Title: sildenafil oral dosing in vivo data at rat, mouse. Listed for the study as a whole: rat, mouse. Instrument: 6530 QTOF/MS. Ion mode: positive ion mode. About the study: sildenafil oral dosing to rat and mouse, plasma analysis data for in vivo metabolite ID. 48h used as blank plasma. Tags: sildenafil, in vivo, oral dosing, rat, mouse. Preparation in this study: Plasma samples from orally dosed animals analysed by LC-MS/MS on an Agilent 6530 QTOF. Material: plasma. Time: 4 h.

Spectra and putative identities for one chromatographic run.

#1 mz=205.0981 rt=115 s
103.054 <1251> <C8H7+ (C3H6N2O2 lost)>
115.054 <6787> <C9H7+ (C2H6N2O2 lost)>
116.058 <1920>
117.058 <5200> <C8H7N+•>
118.065 <10000> <C8H8N+ (C3H5NO2 lost)>
119.069 <1160>
130.066 <2179> <C9H8N+ indolylmethyl (quinolinium)>
132.081 <1071> <C9H10N+ (C2H3NO2 lost)>
142.064 <1855> <C10H8N+ (CH5NO2 lost)>
143.072 <3733> <C10H9N+•>
Which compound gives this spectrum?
C11H12N2O2, seen as [M+H]+. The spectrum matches Tryptophan, NC(Cc1c[nH]c2ccccc12)C(=O)O (MSI level 2). Isomers are not excluded.

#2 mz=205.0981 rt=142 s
115.054 <7539> <C9H7+ (C2H6N2O2 lost)>
116.059 <2142>
117.059 <5312>
118.065 <10000> <C8H8N+ (C3H5NO2 lost)>
119.068 <1090>
130.067 <1508>
132.079 <1074>
142.064 <1466>
143.072 <3228> <C10H9N+•>
144.077 <822>
Which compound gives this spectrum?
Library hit: Tryptophan; C11H12N2O2; [M+H]+; NC(Cc1c[nH]c2ccccc12)C(=O)O. Isomers are not excluded.

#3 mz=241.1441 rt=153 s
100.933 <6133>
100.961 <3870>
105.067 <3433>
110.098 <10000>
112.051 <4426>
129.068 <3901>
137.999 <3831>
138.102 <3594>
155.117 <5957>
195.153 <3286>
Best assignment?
Not annotated.

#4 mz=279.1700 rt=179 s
100.987 <637>
103.056 <5142>
104.058 <910>
118.923 <954>
119.082 <987> <C4H11N2O2+ (C11H12O lost)>
120.081 <10000> <C8H10N+ (C7H13NO3 lost)>
121.091 <1467>
123.056 <649> <C6H7N2O+ (C9H16O2 lost)>
125.051 <799>
134.093 <641>
Annotation?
Likely formula C15H22N2O3 ([M+H]+, ion C15H23N2O3+). Likely class: Carboxylic acids and derivatives. Confidence 0.93.

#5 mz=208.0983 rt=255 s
102.042 <1127>
103.053 <10000> <C8H7+ (C3H7NO3 lost)>
103.105 <994>
104.060 <1082>
105.071 <1697> <C8H9+ (C3H5NO3 lost)>
107.078 <694>
120.082 <7866> <C8H10N+ (C3H4O3 lost)>
120.950 <701>
121.088 <1193> <C8H11N+•>
135.085 <677>
Identity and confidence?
Likely formula C11H13NO3 ([M+H]+, ion C11H14NO3+). Likely class: Carboxylic acids and derivatives. Confidence 0.99.
Candidates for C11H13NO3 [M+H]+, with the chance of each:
- N-acetylphenylalanine, CC(=O)NC(Cc1ccccc1)C(=O)O: 0.10
- not listed: 0.90

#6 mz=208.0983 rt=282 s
102.043 <394>
103.053 <10000> <C8H7+ (C3H7NO3 lost)>
104.055 <2316>
107.053 <1396>
109.065 <434> <C7H9O+ (C4H5NO2 lost)>
116.061 <538>
120.081 <7144> <C8H10N+ (C3H4O3 lost)>
121.086 <1538>
122.088 <540>
129.071 <462> <C10H9+ (CH5NO3 lost)>
Annotation?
Likely formula C11H13NO3 ([M+H]+, ion C11H14NO3+). Confidence 0.93.

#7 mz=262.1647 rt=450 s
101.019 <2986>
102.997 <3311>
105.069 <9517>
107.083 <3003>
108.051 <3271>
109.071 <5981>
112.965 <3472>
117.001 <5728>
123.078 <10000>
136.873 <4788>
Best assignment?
Unassigned.

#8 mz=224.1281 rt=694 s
100.936 <1131>
103.055 <10000> <C8H7+ (C4H11NO3 lost)>
105.070 <1770> <C8H9+ (C4H9NO3 lost)>
109.082 <1254>
111.045 <1248> <C6H7O2+ (C6H11NO lost)>
120.052 <1139>
123.080 <3120>
125.088 <927>
131.082 <1304>
132.898 <1223>
Best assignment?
Ion formula C12H18NO3+; adduct and structure open. Confidence 0.93.

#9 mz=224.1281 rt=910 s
103.055 <10000> <C8H7+ (C4H11NO3 lost)>
105.071 <2617>
109.065 <1697> <C7H9O+ (C5H9NO2 lost)>
119.047 <2018>
119.079 <1172>
120.056 <1051> <C8H8O+•>
123.078 <1978>
123.106 <952>
151.055 <982>
181.089 <1384>
What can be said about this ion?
Ion formula C12H18NO3+; adduct and structure open. Confidence 0.96.

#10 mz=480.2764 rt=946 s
105.070 <1318> <C8H9+>
107.083 <1626>
109.100 <1256> <C8H13+>
121.104 <1910>
126.022 <10000> <C2H8NO3S+>
131.085 <1495> <C10H11+>
133.102 <2615> <C10H13+>
147.118 <1827> <C11H15+>
159.119 <2915>
161.131 <2703>
Best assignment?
Ion formula probably C26H42NO5S+. Likely class: Steroids and steroid derivatives. Confidence 0.86.

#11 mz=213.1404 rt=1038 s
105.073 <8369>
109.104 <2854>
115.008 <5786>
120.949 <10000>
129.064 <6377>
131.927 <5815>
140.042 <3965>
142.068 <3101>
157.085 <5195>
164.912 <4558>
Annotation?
Unknown.

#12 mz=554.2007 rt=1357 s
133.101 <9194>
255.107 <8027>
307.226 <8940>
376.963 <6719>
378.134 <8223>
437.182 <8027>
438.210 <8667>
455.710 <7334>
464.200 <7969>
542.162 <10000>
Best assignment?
No confident match or formula.

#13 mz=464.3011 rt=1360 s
105.070 <8755> <C8H9+>
107.085 <9331> <C8H11+>
109.101 <8550> <C8H13+>
119.086 <7549> <C9H11+>
145.101 <8677> <C11H13+>
147.116 <8091> <C11H15+>
157.101 <10000> <C12H13+>
159.116 <9038> <C12H15+>
199.146 <7549>
209.132 <8467> <C16H17+>
What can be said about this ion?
Ion formula C26H42NO6+; adduct and structure open. Confidence 1.00.

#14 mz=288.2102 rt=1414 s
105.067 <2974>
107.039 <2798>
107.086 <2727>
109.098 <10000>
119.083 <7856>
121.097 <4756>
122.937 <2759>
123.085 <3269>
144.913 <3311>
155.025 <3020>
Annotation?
Not annotated.

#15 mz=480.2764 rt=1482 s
107.084 <2440>
109.100 <1958> <C8H13+>
119.085 <2286> <C9H11+>
126.021 <10000> <C2H8NO3S+>
133.098 <1978>
135.116 <3220> <C10H15+>
147.116 <2800>
159.117 <2666> <C12H15+>
161.129 <2494>
201.159 <2250>
What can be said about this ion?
Ion formula C26H42NO5S+; adduct and structure open. Confidence 0.95.

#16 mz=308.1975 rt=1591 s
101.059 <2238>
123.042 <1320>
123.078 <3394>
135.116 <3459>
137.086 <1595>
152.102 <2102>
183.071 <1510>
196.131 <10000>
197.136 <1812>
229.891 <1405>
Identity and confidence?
No confident match or formula.

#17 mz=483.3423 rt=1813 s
119.084 <4856>
145.101 <4067> <C11H13+>
158.082 <6006> <C7H12NO3+>
159.115 <4705>
199.143 <4067> <C10H19N2O2+>
209.132 <9492> <C16H17+>
211.147 <4221> <C16H19+>
227.158 <4912>
319.239 <7329> <C19H31N2O2+ (C7H16O4 lost)>
337.253 <10000> <C24H33O+ (C2H14N2O5 lost)>
Which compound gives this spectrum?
Level 4: C26H43NO6 | [M+NH4]+.

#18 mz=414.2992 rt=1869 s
105.071 <8408> <C8H9+>
107.085 <10000> <C8H11+>
119.086 <6963> <C9H11+>
121.103 <4321>
133.100 <5635> <C10H13+>
135.116 <5762> <C10H15+>
145.099 <6177>
147.115 <4243>
159.115 <5566>
161.133 <5322> <C12H17+>
What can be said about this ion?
Ion formula C26H40NO3+; adduct and structure open. Confidence 0.99.

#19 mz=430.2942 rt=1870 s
105.070 <7695> <C8H9+>
107.085 <8071> <C8H11+>
109.100 <6338>
119.085 <7085> <C9H11+>
133.101 <7153> <C10H13+>
135.118 <6060> <C10H15+>
145.101 <5894> <C11H13+>
147.116 <6567> <C11H15+>
159.117 <10000> <C12H15+>
161.133 <6841> <C12H17+>
Annotation?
Ion formula probably C26H40NO4+. Another ion of the same compound would help confirm this. Confidence 0.86.

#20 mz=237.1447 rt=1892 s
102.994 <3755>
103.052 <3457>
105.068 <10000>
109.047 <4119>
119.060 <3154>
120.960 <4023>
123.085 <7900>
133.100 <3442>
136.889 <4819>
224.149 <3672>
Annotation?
Unknown.

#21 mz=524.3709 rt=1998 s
104.107 <6670> <C5H14NO+>
105.109 <291>
125.001 <1979> <C2H6O4P+>
129.096 <219>
137.126 <315>
166.059 <567>
166.096 <211>
184.074 <10000> <C5H15NO4P+>
184.193 <410>
185.076 <793>
Identity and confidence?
[M+H]+ of LPC 18:0, C26H54NO7P (rule-based lipid annotation). Branching and the place of the chain on the backbone are not determined.

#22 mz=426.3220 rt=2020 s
105.069 <6475> <C8H9+>
107.086 <5884> <C8H11+>
119.085 <6958> <C9H11+>
133.100 <6367> <C10H13+>
145.100 <7993> <C11H13+>
159.116 <6958> <C12H15+>
185.132 <5205> <C14H17+>
199.149 <5566> <C15H19+>
213.164 <7251> <C16H21+>
355.263 <10000> <C24H35O2+ (H9NO3 lost)>
Which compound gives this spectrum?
C24H40O5, [M+NH4]+: cholic acid or an isomer (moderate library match). CC(CCC(=O)O)C1CCC2C3C(O)CC4CC(O)CCC4(C)C3CC(O)C12C

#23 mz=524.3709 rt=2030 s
104.107 <6270> <C5H14NO+>
105.109 <403>
109.098 <108>
125.000 <1741> <C2H6O4P+>
166.062 <463> <C5H13NO3P+>
184.073 <10000> <C5H15NO4P+>
184.191 <340>
185.076 <709>
186.075 <135>
341.308 <193>
Annotation?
[M+H]+ of LPC 18:0, C26H54NO7P (rule-based lipid annotation).

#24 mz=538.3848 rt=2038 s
104.107 <7324> <C5H14NO+>
105.109 <443>
125.000 <1869> <C2H6O4P+>
163.015 <231>
166.062 <315>
184.073 <10000> <C5H15NO4P+>
184.189 <333>
184.226 <229>
185.075 <498>
355.325 <249>
Which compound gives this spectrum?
Level 3: LPC 19:0 | C27H56NO7P | [M+H]+.

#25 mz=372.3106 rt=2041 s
107.085 <1436> <C8H11+>
109.102 <2345> <C8H13+>
119.084 <1353>
121.096 <1005>
123.079 <890>
123.116 <992> <C9H15+>
129.079 <2737>
144.102 <10000> <C7H14NO2+>
145.104 <2069>
255.234 <3374>
Identity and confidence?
Ion formula C21H42NO4+; adduct and structure open. Confidence 0.92.

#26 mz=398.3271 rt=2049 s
105.071 <1724>
107.087 <4209>
109.101 <2510> <C8H13+>
111.080 <1201> <C7H11O+>
121.102 <4246> <C9H13+>
123.117 <1230> <C9H15+>
129.078 <1718>
135.115 <2815>
144.103 <10000> <C7H14NO2+>
145.101 <2021> <C11H13+>
Annotation?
Ion formula C23H44NO4+; adduct and structure open. Confidence 0.99.

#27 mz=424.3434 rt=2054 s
105.070 <2854> <C8H9+>
107.086 <1659> <C8H11+>
109.102 <4146> <C8H13+>
119.085 <1251> <C9H11+>
123.080 <1074>
129.077 <1245>
133.102 <1678> <C10H13+>
144.102 <10000> <C7H14NO2+>
145.106 <1068>
147.116 <1533> <C11H15+>
Annotation?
Ion formula C25H46NO4+; adduct and structure open. Confidence 1.00.

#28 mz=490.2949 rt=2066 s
104.107 <7915> <C5H14NO+>
107.083 <3604>
121.102 <1592> <C9H13+>
124.996 <3435>
133.066 <2112>
149.132 <1993> <C11H17+>
151.072 <2407>
166.063 <3049> <C5H13NO3P+>
184.072 <10000> <C5H15NO4P+>
251.044 <3076>
Annotation?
Level 3: LPC 16:3 | C24H44NO7P | [M+H]+.

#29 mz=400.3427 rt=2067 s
103.037 <123>
107.083 <165>
109.101 <1087> <C8H13+>
123.116 <338>
129.078 <1027>
135.116 <192>
144.101 <4321> <C7H14NO2+>
145.105 <365>
283.264 <10000> <C18H35O2+ (C5H11NO2 lost)>
284.264 <1545>
Identity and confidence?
Ion formula probably C23H46NO4+. Confidence 0.83.

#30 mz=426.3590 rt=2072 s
107.086 <2913> <C8H11+>
109.101 <3325> <C8H13+>
111.079 <1003> <C7H11O+>
121.101 <4087> <C9H13+>
129.077 <1843>
135.117 <2878> <C10H15+>
144.102 <10000> <C7H14NO2+>
145.105 <1473>
309.278 <5957> <C20H37O2+ (C5H11NO2 lost)>
310.281 <1067>
Which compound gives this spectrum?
Ion formula C25H48NO4+; adduct and structure open. Confidence 0.98.

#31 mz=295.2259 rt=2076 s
105.069 <6528> <C8H9+ (C10H22O3 lost)>
106.076 <2166>
107.086 <10000> <C8H11+ (C10H20O3 lost)>
109.101 <9800> <C8H13+ (C10H18O3 lost)>
119.088 <2145>
121.102 <4329> <C9H13+ (C9H18O3 lost)>
123.080 <2815>
123.112 <2218>
133.101 <2277> <C10H13+ (C8H18O3 lost)>
248.987 <1566>
What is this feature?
Likely formula C18H30O3 ([M+H]+, ion C18H31O3+). Confidence 0.91.

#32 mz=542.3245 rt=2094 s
104.107 <6045> <C5H14NO+>
105.070 <183>
105.111 <531>
117.073 <141>
125.000 <1948> <C2H6O4P+>
166.061 <723>
184.073 <10000> <C5H15NO4P+>
184.190 <335>
185.082 <614> <C9H13O4+>
283.263 <419> <C18H35O2+>
What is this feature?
LPC 20:5, C28H48NO7P, [M+H]+; lysophosphatidylcholine by its class-specific fragments.

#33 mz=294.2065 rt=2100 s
105.070 <3657> <C8H9+ (C9H19NO3 lost)>
107.086 <1543> <C8H11+ (C9H17NO3 lost)>
117.071 <1740> <C9H9+ (C8H19NO3 lost)>
119.083 <1724>
133.100 <4583> <C10H13+ (C7H15NO3 lost)>
137.060 <3403> <C8H9O2+ (C9H19NO lost)>
161.096 <10000> <C11H13O+ (C6H15NO2 lost)>
162.098 <1876>
165.056 <2261> <C9H9O3+ (C8H19N lost)>
179.105 <2854>
Which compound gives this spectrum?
Ion formula C17H28NO3+; adduct and structure open. Confidence 0.96.

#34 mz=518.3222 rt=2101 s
104.107 <4680> <C5H14NO+>
105.110 <314>
109.099 <138>
123.115 <129>
125.000 <1910> <C2H6O4P+>
125.097 <113>
166.062 <507> <C5H13NO3P+>
184.073 <10000> <C5H15NO4P+>
184.189 <341>
185.076 <571>
What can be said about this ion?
[M+H]+ of LPC 18:3, C26H48NO7P (rule-based lipid annotation).

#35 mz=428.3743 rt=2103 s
107.086 <812> <C8H11+>
109.064 <654> <C7H9O+>
109.100 <2751> <C8H13+>
121.101 <542> <C9H13+>
129.076 <1814>
137.131 <690>
144.102 <8984> <C7H14NO2+>
145.105 <1678>
311.294 <10000> <C20H39O2+ (C5H11NO2 lost)>
312.297 <1387>
What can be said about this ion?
Ion formula C25H50NO4+; adduct and structure open. Confidence 0.91.

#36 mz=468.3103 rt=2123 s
104.108 <8770> <C5H14NO+>
105.111 <572>
109.102 <276>
125.000 <3132> <C2H6O4P+>
163.017 <189>
166.064 <767>
184.073 <10000> <C5H15NO4P+>
184.190 <372>
185.076 <718>
285.241 <177>
What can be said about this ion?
lysophosphatidylcholine; LPC 14:0; C22H46NO7P; [M+H]+. Branching and the place of the chain on the backbone are not determined.

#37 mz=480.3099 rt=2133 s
104.106 <2637>
107.085 <680> <C8H11+>
109.103 <1199>
111.119 <524>
121.100 <1304> <C9H13+>
125.001 <2793> <C2H6O4P+>
135.116 <924> <C10H15+>
184.073 <10000> <C5H15NO4P+>
184.145 <836>
308.298 <995>
Which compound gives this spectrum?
[M+H]+ of LPC 15:1, C23H46NO7P (rule-based lipid annotation).

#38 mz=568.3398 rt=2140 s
104.107 <4583> <C5H14NO+>
105.111 <317>
125.001 <1198> <C2H6O4P+>
166.061 <259>
184.073 <10000> <C5H15NO4P+>
184.195 <299>
184.232 <181>
185.077 <588>
227.202 <363>
509.246 <119>
Which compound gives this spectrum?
Level 3: LPC 22:6 | C30H50NO7P | [M+H]+.
